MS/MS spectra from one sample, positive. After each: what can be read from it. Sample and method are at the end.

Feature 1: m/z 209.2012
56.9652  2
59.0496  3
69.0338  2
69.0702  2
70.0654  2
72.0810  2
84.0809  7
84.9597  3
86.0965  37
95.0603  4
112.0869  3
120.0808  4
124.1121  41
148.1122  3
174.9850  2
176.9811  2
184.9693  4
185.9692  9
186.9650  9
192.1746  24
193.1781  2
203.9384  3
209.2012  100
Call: Peaks explained: 124.1121 C8H14N+, 86.0965 C5H12N+. Ion formula C13H25N2+; adduct and structure open. Retention time: 2.0 min.

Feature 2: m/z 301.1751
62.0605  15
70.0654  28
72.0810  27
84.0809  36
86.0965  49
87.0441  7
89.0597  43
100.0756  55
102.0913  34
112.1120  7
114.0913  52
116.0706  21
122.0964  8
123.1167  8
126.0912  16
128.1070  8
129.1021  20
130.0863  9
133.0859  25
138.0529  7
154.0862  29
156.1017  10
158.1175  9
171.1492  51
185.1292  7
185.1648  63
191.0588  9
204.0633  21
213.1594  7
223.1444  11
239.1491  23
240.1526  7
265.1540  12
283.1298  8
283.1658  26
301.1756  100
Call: Best ion formula, uncertain: C14H25N2O5+. Retention time: 0.6 min.

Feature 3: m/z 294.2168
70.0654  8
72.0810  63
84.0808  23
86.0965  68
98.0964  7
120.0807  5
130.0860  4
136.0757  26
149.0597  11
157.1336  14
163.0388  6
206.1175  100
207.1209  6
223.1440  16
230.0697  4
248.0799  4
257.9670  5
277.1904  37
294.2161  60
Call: Peaks explained: 206.1175 C12H16NO2+, 86.0965 C5H12N+, 72.0810 C4H10N+. Formula C16H27N3O2 ([M+H]+), rings plus double bonds: 5. No structure assigned. Retention time: 2.1 min.

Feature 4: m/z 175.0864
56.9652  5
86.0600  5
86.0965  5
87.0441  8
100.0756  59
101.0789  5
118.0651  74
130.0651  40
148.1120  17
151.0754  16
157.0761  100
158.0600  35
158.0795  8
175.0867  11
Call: Main product ions: 158.0600 C10H8NO+, 157.0761 C10H9N2+, 130.0651 C9H8N+, 118.0651 C8H8N+, 86.0600 C4H8NO+. Likely formula C10H10N2O ([M+H]+, ion C10H11N2O+). Retention time: 0.9 min.
Chance of each structure for C10H10N2O [M+H]+: 2-amino-1-(1H-indol-3-yl)ethanone, NCC(=O)c1c[nH]c2ccccc12 (33%); none of these (67%)

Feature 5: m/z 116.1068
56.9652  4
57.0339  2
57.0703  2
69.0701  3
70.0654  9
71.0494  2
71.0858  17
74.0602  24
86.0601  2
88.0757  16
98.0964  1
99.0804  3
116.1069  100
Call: Fragment formulas: 99.0804 C6H11O+, 88.0757 C4H10NO+, 74.0602 C3H8NO+, 71.0858 C5H11+, 70.0654 C4H8N+, 69.0701 C5H9+. Ion formula C6H14NO+; adduct and structure open. Likely class: Fatty Acyls. Retention time: 2.2 min.

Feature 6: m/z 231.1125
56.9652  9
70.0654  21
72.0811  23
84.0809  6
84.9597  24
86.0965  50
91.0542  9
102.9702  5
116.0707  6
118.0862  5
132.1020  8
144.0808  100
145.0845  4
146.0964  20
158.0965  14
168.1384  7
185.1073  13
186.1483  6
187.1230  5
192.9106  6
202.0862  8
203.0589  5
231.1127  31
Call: Likely formula C13H14N2O2 ([M+H]+, ion C13H15N2O2+). Retention time: 1.6 min.
Chance of each structure for C13H14N2O2 [M+H]+: CN1Cc2[nH]c3ccccc3c2CC1C(=O)O (15%); Cc1cccc2c3c([nH]c12)CNC(C(=O)O)C3 (6%); Cc1ccc2[nH]c3c(c2c1)CC(C(=O)O)NC3 (5%); none of these (74%)

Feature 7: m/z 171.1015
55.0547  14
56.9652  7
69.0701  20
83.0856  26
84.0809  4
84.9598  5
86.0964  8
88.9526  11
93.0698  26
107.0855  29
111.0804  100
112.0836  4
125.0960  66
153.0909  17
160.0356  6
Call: Peaks explained: 125.0960 C8H13O+, 111.0804 C7H11O+. Likely formula C9H14O3 ([M+H]+, ion C9H15O3+). Retention time: 2.2 min.

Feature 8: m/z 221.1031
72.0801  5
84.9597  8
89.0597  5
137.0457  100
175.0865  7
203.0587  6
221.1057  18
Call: Fragments: 137.0457 C5H5N4O+, 72.0801 C4H10N+. Likely formula C10H12N4O2 ([M+H]+, ion C10H13N4O2+). Retention time: 0.9 min.

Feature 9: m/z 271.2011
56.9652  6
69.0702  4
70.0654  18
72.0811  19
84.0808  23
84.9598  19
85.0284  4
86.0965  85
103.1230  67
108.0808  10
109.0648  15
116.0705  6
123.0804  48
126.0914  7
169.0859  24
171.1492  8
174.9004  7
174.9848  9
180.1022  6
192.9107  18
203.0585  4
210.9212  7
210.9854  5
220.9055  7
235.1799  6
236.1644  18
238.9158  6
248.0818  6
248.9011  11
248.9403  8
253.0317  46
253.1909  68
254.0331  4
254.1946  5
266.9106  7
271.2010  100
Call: Assigned ions: 253.1909 C14H25N2O2+, 169.0859 C9H13O3+, 123.0804 C8H11O+, 103.1230 C5H15N2+, 86.0965 C5H12N+, 84.0808 C5H10N+. Likely formula C14H26N2O3 ([M+H]+, ion C14H27N2O3+). Retention time: 1.8 min.
Chance of each structure for C14H26N2O3 [M+H]+: NCCCCCNC(=O)CC1(CC(=O)O)CCCC1 (13%); none of these (87%)

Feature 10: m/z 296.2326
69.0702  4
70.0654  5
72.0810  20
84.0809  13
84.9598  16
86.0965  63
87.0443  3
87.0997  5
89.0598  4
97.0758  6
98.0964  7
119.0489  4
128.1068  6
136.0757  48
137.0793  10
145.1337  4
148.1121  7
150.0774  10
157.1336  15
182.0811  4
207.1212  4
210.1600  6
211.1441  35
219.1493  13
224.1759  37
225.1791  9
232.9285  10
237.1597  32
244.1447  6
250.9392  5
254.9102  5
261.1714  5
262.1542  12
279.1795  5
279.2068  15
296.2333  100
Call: Peaks explained: 136.0757 C8H10NO+, 86.0965 C5H12N+. Best ion formula, uncertain: C16H30N3O2+. Retention time: 1.9 min.

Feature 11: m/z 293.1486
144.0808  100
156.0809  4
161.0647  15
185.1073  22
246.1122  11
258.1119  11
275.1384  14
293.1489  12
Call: Likely formula C15H20N2O4 ([M+H]+, ion C15H21N2O4+). Retention time: 1.5 min.
Chance of each structure for C15H20N2O4 [M+H]+: 2-[2-(1H-indol-3-yl)ethylamino]oxane-3,4,5-triol, OC1COC(NCCc2c[nH]c3ccccc23)C(O)C1O (8%); OCC(O)C(O)C(O)C1NCCc2c1[nH]c1ccccc21 (in silico) (8%); none of these (84%)

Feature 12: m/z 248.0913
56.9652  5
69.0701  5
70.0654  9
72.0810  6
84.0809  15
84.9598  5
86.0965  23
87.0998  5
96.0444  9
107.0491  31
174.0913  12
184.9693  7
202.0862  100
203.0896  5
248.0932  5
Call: Fragment formulas: 202.0862 C12H12NO2+, 174.0913 C11H12NO+, 107.0491 C7H7O+, 96.0444 C5H6NO+, 84.0809 C5H10N+, 70.0654 C4H8N+. Best ion formula, uncertain: C13H14NO4+. Retention time: 2.1 min.

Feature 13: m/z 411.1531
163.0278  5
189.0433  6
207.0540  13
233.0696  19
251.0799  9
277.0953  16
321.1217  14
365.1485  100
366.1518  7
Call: Not annotated. Retention time: 2.1 min.

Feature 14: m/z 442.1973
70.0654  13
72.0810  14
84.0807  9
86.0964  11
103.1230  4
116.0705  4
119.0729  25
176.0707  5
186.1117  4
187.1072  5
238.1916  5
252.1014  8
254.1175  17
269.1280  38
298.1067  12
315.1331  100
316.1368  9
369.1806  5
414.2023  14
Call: Fragment formulas: 315.1331 C17H19N2O4+, 269.1280 C16H17N2O2+, 254.1175 C16H16NO2+, 72.0810 C4H10N+. Likely formula C23H27N3O6 ([M+H]+, ion C23H28N3O6+). Likely class: Carboxylic acids and derivatives. Retention time: 2.1 min.
Chance of each structure for C23H27N3O6 [M+H]+: CC(C)C1NC(=O)C(N)Cc2ccc(O)c(c2)Oc2ccc(cc2)CC(C(=O)O)NC1=O (in silico) (17%); none of these (83%)

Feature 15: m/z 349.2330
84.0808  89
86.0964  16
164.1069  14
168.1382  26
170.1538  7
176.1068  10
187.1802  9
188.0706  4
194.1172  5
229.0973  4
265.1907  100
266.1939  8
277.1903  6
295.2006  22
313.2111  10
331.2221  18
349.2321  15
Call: Fragment formulas: 331.2221 C16H31N2O5+, 295.2006 C16H27N2O3+, 265.1907 C15H25N2O2+, 168.1382 C10H18NO+, 86.0964 C5H12N+, 84.0808 C5H10N+. Likely formula C16H32N2O6 ([M+H]+, ion C16H33N2O6+). Retention time: 0.8 min.

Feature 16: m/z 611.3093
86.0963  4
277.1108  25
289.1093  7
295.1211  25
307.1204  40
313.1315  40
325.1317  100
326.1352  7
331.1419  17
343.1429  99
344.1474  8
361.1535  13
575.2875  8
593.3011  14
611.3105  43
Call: Not annotated. Retention time: 2.3 min.

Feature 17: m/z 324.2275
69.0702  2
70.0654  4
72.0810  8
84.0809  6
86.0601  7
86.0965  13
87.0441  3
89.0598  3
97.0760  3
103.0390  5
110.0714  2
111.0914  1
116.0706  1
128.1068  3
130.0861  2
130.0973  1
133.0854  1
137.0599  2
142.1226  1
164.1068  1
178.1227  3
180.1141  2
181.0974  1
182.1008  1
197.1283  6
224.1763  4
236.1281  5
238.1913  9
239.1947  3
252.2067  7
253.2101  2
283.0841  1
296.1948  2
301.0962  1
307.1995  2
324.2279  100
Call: Peaks explained: 238.1913 C13H24N3O+, 86.0965 C5H12N+, 72.0810 C4H10N+. Best ion formula, uncertain: C17H30N3O3+. Retention time: 2.1 min.

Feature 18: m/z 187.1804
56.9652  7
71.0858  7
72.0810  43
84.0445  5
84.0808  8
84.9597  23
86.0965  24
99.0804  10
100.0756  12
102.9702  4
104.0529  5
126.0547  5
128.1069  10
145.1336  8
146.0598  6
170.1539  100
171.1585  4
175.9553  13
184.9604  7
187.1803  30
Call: Neutral losses: H3N (ammonia) to 170.1539. C10H22N2O, [M+H]+: putrescine-C6:0 or an isomer (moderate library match). CCCCCC(=O)NCCCCN. Retention time: 1.8 min.

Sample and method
Organism: Homo sapiens
Instrument: Q Exactive
Study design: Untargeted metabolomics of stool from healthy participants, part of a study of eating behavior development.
Material: stool
Clinical group: healthy
Method: C18 RP-UHPLC, Q Exactive, positive mode
Extract: ethanol-water (9:1)
Study: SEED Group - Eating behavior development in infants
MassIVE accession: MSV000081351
